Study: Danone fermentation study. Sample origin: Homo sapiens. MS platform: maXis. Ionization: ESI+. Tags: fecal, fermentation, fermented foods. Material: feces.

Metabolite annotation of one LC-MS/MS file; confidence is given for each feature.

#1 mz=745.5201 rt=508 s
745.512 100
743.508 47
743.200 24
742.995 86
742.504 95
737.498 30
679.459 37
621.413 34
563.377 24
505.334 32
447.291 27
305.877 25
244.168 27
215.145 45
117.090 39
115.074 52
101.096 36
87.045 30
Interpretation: No annotation.

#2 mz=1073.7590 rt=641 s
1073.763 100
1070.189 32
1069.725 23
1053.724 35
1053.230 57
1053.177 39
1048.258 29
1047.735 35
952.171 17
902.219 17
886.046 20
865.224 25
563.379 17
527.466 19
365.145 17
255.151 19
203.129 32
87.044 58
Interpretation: No confident match or formula.

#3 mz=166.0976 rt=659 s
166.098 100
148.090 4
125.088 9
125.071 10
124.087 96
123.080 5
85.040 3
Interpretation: Ion C8H12N3O+, likely [M+H]+ of C8H11N3O; structure open. Class: Organonitrogen compounds. Confidence 1.00.
Ranked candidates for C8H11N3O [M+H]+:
  N-(4,6-dimethylpyrimidin-2-yl)acetamide, CC(=O)Nc1nc(C)cc(C)n1 (5%)
  N-(2,5-dimethylpyrimidin-4-yl)acetamide, CC(=O)Nc1nc(C)ncc1C (in silico) (5%)
  not listed (90%)
Assigned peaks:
  124.087: C6H10N3+ loss of C2H2O
  125.071: C6H9N2O+ loss of C2H3N
  166.098: C8H12N3O+ precursor

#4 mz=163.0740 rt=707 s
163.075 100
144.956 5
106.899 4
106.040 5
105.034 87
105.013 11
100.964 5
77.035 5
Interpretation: Ion C10H11O2+, likely [M+H]+ of C10H10O2; structure open. Confidence 0.90.
Ranked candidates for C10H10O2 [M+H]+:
  Benzoylacetone, CC(=O)CC(=O)c1ccccc1 (8%)
  Allyl benzoate, C=CCOC(=O)c1ccccc1 (6%)
  1-(7-methoxycyclohepta-1,3,4,6-tetraen-1-yl)ethanone, COC1=CC=C=CC=C1C(C)=O (6%)
  not listed (80%)
Assigned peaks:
  105.034: C7H5O+ loss of C3H6O
  163.075: C10H11O2+ precursor
